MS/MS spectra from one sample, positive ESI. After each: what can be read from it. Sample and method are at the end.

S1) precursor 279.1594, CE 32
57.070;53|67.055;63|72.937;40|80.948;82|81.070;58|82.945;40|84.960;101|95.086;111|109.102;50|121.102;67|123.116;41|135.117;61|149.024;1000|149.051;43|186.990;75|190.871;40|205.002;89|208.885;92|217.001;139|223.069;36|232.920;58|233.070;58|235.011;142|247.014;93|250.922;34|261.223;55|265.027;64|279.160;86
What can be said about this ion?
Fragment formulas: 149.024 C8H5O3+, 95.086 C7H11+. Composition C16H23O4+; not identified further. Class: Benzene and substituted derivatives. (p = 0.99). RT 15.2 min.
Ranked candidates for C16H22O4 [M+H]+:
- Dibutyl phthalate, CCCCOC(=O)c1ccccc1C(=O)OCCCC 0.36
- Diisobutyl phthalate, CC(C)COC(=O)c1ccccc1C(=O)OCC(C)C 0.09
- O=C1CCC2(CC1)OOC1(O2)C2CC3CC(C2)CC1C3 0.05
- none of these 0.50

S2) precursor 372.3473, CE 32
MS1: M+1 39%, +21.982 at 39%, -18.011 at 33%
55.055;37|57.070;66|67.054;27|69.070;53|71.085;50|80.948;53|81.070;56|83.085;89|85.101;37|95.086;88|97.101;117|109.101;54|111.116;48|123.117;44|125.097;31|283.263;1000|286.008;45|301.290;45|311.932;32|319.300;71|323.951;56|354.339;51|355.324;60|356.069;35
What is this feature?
Main product ions: 283.263 C18H35O2+, 97.101 C7H13+, 83.085 C6H11+. Ion C22H46NO3+, likely [M+NH4]+ of C22H42O3; structure open. (p = 0.75). RT 15.2 min.

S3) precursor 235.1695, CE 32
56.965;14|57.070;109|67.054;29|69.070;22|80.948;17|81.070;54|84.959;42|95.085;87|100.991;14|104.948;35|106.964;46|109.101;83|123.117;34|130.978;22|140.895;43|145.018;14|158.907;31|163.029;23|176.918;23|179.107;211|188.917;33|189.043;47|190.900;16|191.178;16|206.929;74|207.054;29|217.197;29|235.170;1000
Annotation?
Peaks explained: 179.107 C11H15O2+, 95.085 C7H11+, 57.070 C4H9+. Composition C15H23O2+; not identified further. (p = 0.98). RT 14.5 min.
Ranked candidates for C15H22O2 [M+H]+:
- 3,5-Ditert-butyl-4-hydroxybenzaldehyde, CC(C)(C)c1cc(C=O)cc(C(C)(C)C)c1O 0.27
- none of these 0.73

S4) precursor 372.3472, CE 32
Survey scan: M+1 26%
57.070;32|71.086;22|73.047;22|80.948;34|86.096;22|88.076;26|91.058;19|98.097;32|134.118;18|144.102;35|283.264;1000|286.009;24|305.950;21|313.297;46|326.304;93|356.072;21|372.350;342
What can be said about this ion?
Composition C22H46NO3+; not identified further. (p = 0.94). RT 14.9 min.

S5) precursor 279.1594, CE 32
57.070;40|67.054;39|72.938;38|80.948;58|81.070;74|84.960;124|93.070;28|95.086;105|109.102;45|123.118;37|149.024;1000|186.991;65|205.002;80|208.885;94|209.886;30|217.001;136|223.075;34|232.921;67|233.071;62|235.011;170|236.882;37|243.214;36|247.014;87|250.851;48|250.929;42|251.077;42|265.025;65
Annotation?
Peaks explained: 149.024 C8H5O3+, 109.102 C8H13+, 95.086 C7H11+, 81.070 C6H9+. Composition C16H23O4+; not identified further. Class: Benzene and substituted derivatives. (p = 0.99). RT 15.0 min.
Ranked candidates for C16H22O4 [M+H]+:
- Dibutyl phthalate, CCCCOC(=O)c1ccccc1C(=O)OCCCC 0.36
- Diisobutyl phthalate, CC(C)COC(=O)c1ccccc1C(=O)OCC(C)C 0.08
- O=C1CCC2(CC1)OOC1(O2)C2CC3CC(C2)CC1C3 0.03
- none of these 0.53

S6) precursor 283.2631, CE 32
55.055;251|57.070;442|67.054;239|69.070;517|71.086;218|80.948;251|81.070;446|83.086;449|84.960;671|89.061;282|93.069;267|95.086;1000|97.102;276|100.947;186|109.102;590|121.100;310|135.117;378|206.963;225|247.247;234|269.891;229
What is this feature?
Assigned ions: 109.102 C8H13+, 95.086 C7H11+. Composition C18H35O2+; not identified further. Class: Fatty Acyls. Possibly formed in the source. (p = 1.00). RT 15.1 min.

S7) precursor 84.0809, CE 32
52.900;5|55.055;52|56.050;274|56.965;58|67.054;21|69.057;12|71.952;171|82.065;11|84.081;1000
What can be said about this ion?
Fragments: 67.054 C5H7+, 56.050 C3H6N+, 55.055 C4H7+. Composition C5H10N+; not identified further. (p = 1.00). RT 14.6 min.
Ranked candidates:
- Prolinol, OCC1CCCN1 as [M+H-H2O]+ 0.19
- piperidin-3-ol, OC1CCCNC1 as [M+H-H2O]+ 0.10
- Tetrahydropyridine, C1=CNCCC1 as [M+H]+ 0.05
- none of these 0.66

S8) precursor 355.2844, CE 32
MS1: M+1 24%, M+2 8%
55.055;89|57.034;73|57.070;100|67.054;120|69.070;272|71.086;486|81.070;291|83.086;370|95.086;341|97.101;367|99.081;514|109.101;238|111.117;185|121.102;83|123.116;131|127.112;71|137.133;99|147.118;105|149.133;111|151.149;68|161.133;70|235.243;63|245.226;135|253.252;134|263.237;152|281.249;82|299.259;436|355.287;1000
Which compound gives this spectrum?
Main product ions: 99.081 C6H11O+, 83.086 C6H11+, 71.086 C5H11+. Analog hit: MG 16:1 | [M+H-H2O]+ | delta +44.0262 | +C2H4O. Ion formula C21H39O4+. The formula is firmer than the structure. RT 14.9 min.

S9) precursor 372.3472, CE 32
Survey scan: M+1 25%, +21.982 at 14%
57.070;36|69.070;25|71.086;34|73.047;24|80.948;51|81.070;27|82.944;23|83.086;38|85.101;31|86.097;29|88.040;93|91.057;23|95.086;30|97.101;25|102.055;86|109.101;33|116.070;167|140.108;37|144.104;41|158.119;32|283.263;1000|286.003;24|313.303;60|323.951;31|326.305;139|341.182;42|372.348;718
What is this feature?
Composition C22H46NO3+; not identified further. (p = 0.94). RT 15.0 min.

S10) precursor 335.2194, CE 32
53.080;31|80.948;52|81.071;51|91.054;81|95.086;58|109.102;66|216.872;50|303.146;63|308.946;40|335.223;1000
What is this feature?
Composition C18H32NaO4+; not identified further. Another ion of the same compound would help confirm this. (p = 0.98). RT 15.0 min.

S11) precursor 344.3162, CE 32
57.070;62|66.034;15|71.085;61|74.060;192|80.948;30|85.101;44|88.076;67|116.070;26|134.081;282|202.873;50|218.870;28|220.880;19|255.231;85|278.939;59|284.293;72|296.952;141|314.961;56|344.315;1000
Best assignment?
Assigned ions: 134.081 C5H12NO3+, 88.076 C4H10NO+, 74.060 C3H8NO+. Composition C20H42NO3+; not identified further. (p = 0.96). RT 14.8 min.

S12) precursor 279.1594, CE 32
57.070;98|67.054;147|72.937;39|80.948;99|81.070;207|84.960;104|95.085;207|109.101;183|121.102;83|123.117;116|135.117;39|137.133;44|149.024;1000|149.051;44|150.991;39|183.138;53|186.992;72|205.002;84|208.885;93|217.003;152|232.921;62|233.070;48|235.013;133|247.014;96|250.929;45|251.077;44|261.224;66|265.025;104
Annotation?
Assigned ions: 149.024 C8H5O3+, 81.070 C6H9+. Composition C16H23O4+; not identified further. Class: Benzene and substituted derivatives. (p = 0.99). RT 15.1 min.
Ranked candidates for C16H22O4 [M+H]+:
- Dibutyl phthalate, CCCCOC(=O)c1ccccc1C(=O)OCCCC 0.10
- Diisobutyl phthalate, CC(C)COC(=O)c1ccccc1C(=O)OCC(C)C 0.07
- MEHP, CCCCC(CC)COC(=O)c1ccccc1C(=O)O 0.04
- none of these 0.79

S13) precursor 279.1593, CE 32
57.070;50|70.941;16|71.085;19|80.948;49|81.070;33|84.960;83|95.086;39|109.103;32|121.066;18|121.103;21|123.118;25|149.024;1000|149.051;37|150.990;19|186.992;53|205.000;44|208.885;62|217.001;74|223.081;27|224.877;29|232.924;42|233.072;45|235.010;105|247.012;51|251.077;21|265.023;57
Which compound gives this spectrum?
Composition C16H23O4+; not identified further. Class: Benzene and substituted derivatives. (p = 0.99). RT 14.7 min.
Ranked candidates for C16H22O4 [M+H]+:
- O=C1CCC2(CC1)OOC1(O2)C2CC3CC(C2)CC1C3 0.11
- Dibutyl phthalate, CCCCOC(=O)c1ccccc1C(=O)OCCCC 0.07
- Diisobutyl phthalate, CC(C)COC(=O)c1ccccc1C(=O)OCC(C)C 0.05
- Octyl hydrogen phthalate, CCCCCCCCOC(=O)c1ccccc1C(=O)O 0.03
- none of these 0.74

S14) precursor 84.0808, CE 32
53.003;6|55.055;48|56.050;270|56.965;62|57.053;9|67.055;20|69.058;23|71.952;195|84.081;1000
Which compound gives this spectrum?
Assigned ions: 56.050 C3H6N+, 55.055 C4H7+. Composition C5H10N+; not identified further. (p = 1.00). RT 14.8 min.
Ranked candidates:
- Prolinol, OCC1CCCN1 as [M+H-H2O]+ 0.18
- piperidin-3-ol, OC1CCCNC1 as [M+H-H2O]+ 0.10
- Tetrahydropyridine, C1=CNCCC1 as [M+H]+ 0.05
- none of these 0.67

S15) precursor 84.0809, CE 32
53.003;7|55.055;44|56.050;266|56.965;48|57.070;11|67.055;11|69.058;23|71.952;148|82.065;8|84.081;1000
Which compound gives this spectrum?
Peaks explained: 67.055 C5H7+, 57.070 C4H9+, 56.050 C3H6N+, 55.055 C4H7+. Composition C5H10N+; not identified further. (p = 1.00). RT 14.9 min.
Ranked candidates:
- Prolinol, OCC1CCCN1 as [M+H-H2O]+ 0.19
- piperidin-3-ol, OC1CCCNC1 as [M+H-H2O]+ 0.10
- Tetrahydropyridine, C1=CNCCC1 as [M+H]+ 0.05
- none of these 0.66

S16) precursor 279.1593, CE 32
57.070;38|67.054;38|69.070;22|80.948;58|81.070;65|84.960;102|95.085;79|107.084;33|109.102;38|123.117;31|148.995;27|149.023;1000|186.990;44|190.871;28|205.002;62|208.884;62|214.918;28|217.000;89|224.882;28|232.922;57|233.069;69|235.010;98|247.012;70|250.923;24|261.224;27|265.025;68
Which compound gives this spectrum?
Composition C16H23O4+; not identified further. Class: Benzene and substituted derivatives. (p = 0.99). RT 14.8 min.
Ranked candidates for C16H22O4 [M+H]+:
- Dibutyl phthalate, CCCCOC(=O)c1ccccc1C(=O)OCCCC 0.26
- Diisobutyl phthalate, CC(C)COC(=O)c1ccccc1C(=O)OCC(C)C 0.07
- O=C1CCC2(CC1)OOC1(O2)C2CC3CC(C2)CC1C3 0.07
- Octyl hydrogen phthalate, CCCCCCCCOC(=O)c1ccccc1C(=O)O 0.04
- none of these 0.56

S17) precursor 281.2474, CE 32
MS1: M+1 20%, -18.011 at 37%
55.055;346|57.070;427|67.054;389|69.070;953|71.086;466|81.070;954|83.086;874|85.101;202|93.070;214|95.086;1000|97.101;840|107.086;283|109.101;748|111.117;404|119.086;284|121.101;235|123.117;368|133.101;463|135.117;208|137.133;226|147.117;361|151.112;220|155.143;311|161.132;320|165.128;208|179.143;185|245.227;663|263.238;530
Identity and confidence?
Fragments: 95.086 C7H11+, 81.070 C6H9+. Composition C18H33O2+; not identified further. Class: Fatty Acyls. (p = 1.00). RT 14.5 min.

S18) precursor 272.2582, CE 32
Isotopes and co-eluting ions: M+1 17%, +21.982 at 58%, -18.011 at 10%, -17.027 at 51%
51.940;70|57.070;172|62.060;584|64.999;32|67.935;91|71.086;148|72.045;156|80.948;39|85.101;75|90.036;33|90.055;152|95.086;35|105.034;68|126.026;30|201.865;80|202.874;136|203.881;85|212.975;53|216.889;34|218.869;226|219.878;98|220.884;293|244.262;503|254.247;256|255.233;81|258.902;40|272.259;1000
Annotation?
Peaks explained: 90.055 C3H8NO2+, 72.045 C3H6NO+, 62.060 C2H8NO+, 57.070 C4H9+. [M+H]+ of NAE 14:0, C16H33NO2 (rule-based lipid annotation). RT 15.2 min.

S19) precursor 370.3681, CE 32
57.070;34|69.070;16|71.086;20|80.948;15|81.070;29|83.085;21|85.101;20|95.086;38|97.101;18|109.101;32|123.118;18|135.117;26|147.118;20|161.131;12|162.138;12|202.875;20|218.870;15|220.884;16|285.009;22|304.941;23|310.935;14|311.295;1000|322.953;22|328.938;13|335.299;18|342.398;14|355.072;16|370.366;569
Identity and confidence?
Ion C23H48NO2+, likely [M]+ of C23H48NO2; structure open. Class: Organonitrogen compounds. (p = 0.97). RT 15.0 min.
Ranked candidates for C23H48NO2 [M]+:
- Choline stearate, CCCCCCCCCCCCCCCCCC(=O)OCC[N+](C)(C)C 0.62
- none of these 0.38

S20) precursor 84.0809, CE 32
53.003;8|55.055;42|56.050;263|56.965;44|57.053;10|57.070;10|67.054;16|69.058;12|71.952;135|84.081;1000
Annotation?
Peaks explained: 67.054 C5H7+, 56.050 C3H6N+, 55.055 C4H7+. Composition C5H10N+; not identified further. (p = 1.00). RT 14.8 min.
Ranked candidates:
- Prolinol, OCC1CCCN1 as [M+H-H2O]+ 0.19
- piperidin-3-ol, OC1CCCNC1 as [M+H-H2O]+ 0.10
- Tetrahydropyridine, C1=CNCCC1 as [M+H]+ 0.05
- none of these 0.66

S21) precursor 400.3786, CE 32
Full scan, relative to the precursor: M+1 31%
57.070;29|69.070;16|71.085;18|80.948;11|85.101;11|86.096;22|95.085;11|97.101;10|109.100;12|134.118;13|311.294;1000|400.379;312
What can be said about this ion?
Ion C24H50NO3+, likely [M]+ of C24H50NO3; structure open. (p = 0.83). RT 15.2 min.
Ranked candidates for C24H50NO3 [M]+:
- 2-hydroxyethyl-dimethyl-(2-octadecanoyloxyethyl)azanium, CCCCCCCCCCCCCCCCCC(=O)OCC[N+](C)(C)CCO 0.49
- none of these 0.51

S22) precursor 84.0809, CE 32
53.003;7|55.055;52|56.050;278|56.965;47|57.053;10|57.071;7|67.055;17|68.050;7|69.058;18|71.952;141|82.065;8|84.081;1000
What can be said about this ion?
Fragment formulas: 67.055 C5H7+, 56.050 C3H6N+, 55.055 C4H7+. Composition C5H10N+; not identified further. (p = 1.00). RT 15.0 min.
Ranked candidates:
- Prolinol, OCC1CCCN1 as [M+H-H2O]+ 0.19
- piperidin-3-ol, OC1CCCNC1 as [M+H-H2O]+ 0.10
- Tetrahydropyridine, C1=CNCCC1 as [M+H]+ 0.05
- none of these 0.66

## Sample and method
Source: Homo sapiens
Acquired on: Thermo Q Exactive HF-X Orbitrap
Preparation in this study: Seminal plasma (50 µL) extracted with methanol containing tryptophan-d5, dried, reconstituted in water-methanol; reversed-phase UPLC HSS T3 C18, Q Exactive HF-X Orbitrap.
Material: seminal plasma
Birth outcome: Live birth
Clinical group: low semen quality
This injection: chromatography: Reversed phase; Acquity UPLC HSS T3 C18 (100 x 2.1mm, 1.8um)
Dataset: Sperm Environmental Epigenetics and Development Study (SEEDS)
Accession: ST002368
